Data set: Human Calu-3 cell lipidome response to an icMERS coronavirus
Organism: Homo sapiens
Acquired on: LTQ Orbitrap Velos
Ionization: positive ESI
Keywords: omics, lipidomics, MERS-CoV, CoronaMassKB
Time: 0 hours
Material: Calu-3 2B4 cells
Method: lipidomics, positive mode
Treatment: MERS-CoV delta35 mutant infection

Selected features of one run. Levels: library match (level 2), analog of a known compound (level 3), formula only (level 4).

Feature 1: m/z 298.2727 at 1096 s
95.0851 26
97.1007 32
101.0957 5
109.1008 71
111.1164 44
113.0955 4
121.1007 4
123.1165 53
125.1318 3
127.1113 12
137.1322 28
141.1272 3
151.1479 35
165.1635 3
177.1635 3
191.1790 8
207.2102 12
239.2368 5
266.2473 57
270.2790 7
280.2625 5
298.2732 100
Peaks explained: 266.2473 C17H32NO+, 151.1479 C11H19+, 123.1165 C9H15+, 111.1164 C8H15+, 109.1008 C8H13+, 97.1007 C7H13+. Composition C18H36NO2+; not identified further.

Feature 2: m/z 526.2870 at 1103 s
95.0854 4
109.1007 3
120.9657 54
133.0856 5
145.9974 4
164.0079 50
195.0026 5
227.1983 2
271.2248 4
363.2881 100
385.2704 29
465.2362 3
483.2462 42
Assigned ions: 363.2881 C23H39O3+, 164.0079 C2H8NNaO4P+. Likely formula C25H46NO7P ([M+Na]+, ion C25H46NNaO7P+).

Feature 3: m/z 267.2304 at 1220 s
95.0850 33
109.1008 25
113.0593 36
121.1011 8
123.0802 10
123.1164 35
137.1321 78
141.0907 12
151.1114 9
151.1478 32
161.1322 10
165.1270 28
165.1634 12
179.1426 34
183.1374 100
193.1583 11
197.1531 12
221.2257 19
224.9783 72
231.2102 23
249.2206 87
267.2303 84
Composition C17H31O2+; not identified further.

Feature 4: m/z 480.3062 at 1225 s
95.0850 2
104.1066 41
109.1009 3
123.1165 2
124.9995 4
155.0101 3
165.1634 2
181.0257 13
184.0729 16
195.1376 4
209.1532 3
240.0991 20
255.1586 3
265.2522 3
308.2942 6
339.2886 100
Composition C23H47NO7P+; not identified further.

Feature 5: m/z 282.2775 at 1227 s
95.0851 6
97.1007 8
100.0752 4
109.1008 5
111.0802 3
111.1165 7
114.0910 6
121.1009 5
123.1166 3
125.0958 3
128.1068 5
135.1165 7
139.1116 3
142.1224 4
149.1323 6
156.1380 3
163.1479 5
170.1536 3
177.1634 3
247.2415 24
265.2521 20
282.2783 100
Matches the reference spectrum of FA 18:1 amide: C18H35NO, ion [M+H]+.

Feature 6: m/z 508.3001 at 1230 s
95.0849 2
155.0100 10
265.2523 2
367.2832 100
Peaks explained: 367.2832 C22H39O4+, 155.0100 C3H8O5P+. Composition C24H47NO8P+; not identified further.

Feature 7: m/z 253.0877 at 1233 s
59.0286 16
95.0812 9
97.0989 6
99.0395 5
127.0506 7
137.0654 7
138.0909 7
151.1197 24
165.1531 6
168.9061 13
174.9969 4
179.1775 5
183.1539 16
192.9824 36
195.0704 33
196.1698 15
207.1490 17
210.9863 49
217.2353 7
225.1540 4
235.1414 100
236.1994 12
No confident match or formula.

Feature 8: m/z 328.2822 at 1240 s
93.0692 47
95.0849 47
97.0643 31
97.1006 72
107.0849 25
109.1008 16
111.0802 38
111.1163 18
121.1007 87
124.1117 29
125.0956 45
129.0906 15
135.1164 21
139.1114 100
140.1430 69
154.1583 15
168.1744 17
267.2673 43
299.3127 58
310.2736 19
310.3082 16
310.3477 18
Fragments: 140.1430 C9H18N+, 139.1114 C9H15O+, 121.1007 C9H13+, 97.1006 C7H13+. Likely formula C19H37NO3 ([M+H]+, ion C19H38NO3+).

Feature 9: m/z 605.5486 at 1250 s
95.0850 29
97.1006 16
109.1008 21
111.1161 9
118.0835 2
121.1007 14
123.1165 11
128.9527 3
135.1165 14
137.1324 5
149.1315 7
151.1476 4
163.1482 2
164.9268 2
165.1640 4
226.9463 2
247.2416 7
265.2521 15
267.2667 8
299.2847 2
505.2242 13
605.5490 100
Main product ions: 265.2521 C18H33O+, 135.1165 C10H15+, 121.1007 C9H13+, 109.1008 C8H13+, 97.1006 C7H13+, 95.0850 C7H11+. Likely formula C39H74O5 ([M+H-H2O]+, ion C39H73O4+). Likely class: Glycerolipids.

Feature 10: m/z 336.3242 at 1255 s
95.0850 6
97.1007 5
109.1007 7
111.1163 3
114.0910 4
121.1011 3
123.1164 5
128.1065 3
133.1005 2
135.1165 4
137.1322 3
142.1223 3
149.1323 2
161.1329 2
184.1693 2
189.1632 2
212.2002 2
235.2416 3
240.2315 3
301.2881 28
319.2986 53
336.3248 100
Composition C22H42NO+; not identified further.

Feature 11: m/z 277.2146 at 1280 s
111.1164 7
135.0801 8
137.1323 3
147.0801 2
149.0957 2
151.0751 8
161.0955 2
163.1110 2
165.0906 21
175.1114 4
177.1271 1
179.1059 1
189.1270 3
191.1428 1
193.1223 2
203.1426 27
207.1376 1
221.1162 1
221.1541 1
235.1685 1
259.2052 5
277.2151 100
Composition C18H29O2+; not identified further.

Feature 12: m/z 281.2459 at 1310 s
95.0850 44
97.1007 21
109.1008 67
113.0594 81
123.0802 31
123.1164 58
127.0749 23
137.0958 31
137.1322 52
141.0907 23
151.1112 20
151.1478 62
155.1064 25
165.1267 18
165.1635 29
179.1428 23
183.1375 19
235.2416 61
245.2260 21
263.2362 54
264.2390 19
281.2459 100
Composition C18H33O2+; not identified further.

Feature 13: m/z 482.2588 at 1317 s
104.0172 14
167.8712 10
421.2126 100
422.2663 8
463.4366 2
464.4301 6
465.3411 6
Unknown.

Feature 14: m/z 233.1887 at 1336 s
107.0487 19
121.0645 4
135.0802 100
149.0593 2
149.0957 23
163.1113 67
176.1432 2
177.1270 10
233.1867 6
Composition C16H25O+; not identified further.

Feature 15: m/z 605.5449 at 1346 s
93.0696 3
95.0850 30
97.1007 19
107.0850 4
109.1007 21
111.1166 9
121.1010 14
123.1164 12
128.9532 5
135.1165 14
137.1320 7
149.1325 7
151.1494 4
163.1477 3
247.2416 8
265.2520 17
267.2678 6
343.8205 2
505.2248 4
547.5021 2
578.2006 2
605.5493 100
Likely formula C39H74O5 ([M+H-H2O]+, ion C39H73O4+).

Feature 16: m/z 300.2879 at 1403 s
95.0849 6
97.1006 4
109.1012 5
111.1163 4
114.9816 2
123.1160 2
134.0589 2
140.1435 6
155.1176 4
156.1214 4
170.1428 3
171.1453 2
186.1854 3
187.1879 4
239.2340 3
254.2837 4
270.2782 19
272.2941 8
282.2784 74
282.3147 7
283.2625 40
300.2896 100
Peaks explained: 283.2625 C18H35O2+, 282.2784 C18H36NO+, 272.2941 C17H38NO+, 270.2782 C17H36NO+. Likely formula C18H37NO2 ([M+H]+, ion C18H38NO2+).
Candidates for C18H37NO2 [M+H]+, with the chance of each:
  Palmitoylethanolamide, CCCCCCCCCCCCCCCC(=O)NCCO: 30%
  something else: 70%

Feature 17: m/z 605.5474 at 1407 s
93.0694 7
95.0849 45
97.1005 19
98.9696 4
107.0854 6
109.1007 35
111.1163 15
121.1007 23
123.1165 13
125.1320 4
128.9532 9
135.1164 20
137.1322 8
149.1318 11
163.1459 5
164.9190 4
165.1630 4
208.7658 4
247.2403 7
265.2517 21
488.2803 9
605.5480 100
Composition C39H73O4+; not identified further.

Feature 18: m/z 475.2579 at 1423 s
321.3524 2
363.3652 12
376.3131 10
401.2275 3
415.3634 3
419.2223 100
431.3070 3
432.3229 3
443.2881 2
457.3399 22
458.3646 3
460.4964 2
Unknown.

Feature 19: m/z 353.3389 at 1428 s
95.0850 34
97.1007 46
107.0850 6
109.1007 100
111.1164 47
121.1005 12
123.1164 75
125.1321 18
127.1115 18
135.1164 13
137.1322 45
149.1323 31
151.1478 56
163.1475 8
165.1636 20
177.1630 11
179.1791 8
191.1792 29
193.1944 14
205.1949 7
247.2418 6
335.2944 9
Fragment formulas: 151.1478 C11H19+, 123.1164 C9H15+, 111.1164 C8H15+, 109.1007 C8H13+. Likely formula C23H44O2 ([M+H]+, ion C23H45O2+).

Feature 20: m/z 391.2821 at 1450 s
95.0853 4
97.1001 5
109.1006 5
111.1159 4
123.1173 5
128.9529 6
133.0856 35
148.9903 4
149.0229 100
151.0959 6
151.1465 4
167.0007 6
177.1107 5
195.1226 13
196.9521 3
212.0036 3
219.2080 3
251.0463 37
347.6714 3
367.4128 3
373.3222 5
Fragment formulas: 151.0959 C6H15O4+, 149.0229 C8H5O3+. Composition C24H39O4+; not identified further.
Candidates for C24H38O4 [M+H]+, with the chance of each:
  Dioctyl Phthalate, CCCCCCCCOC(=O)c1ccccc1C(=O)OCCCCCCCC: 5%
  Diisooctyl phthalate, CC(C)CCCCCOC(=O)c1ccccc1C(=O)OCCCCCC(C)C: 4%
  Di-n-2-propylpentylphthalate, CCCC(CCC)COC(=O)c1ccccc1C(=O)OCC(CCC)CCC: 3%
  something else: 88%

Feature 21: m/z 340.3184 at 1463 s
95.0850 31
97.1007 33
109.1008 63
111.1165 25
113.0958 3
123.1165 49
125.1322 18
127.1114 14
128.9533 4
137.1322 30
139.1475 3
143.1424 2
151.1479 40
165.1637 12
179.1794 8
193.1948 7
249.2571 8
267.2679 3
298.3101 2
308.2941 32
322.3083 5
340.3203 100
Likely formula C21H41NO2 ([M+H]+, ion C21H42NO2+).

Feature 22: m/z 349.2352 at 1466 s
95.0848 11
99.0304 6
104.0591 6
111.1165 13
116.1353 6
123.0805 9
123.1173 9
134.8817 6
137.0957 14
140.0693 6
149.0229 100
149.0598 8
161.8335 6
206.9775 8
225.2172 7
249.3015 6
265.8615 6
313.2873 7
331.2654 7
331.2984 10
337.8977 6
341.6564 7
Fragments: 149.0229 C8H5O3+, 137.0957 C9H13O+, 111.1165 C8H15+, 95.0848 C7H11+. Composition C21H33O4+; not identified further.

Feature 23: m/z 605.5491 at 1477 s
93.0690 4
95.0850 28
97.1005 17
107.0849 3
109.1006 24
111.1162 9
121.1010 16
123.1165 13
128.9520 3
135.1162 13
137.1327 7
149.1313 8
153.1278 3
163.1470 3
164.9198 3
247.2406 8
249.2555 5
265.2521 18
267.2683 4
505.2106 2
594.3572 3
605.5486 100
Likely formula C39H74O5 ([M+H-H2O]+, ion C39H73O4+).

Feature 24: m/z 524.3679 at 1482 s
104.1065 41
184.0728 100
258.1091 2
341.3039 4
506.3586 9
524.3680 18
lysophosphatidylcholine; LPC 18:0; C26H54NO7P; [M+H]+.

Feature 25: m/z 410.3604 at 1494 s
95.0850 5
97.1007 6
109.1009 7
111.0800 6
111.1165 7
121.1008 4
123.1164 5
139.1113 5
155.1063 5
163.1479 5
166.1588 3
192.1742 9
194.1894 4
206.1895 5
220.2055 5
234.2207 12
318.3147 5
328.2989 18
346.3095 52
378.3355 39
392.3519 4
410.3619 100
Likely formula C25H47NO3 ([M+H]+, ion C25H48NO3+).
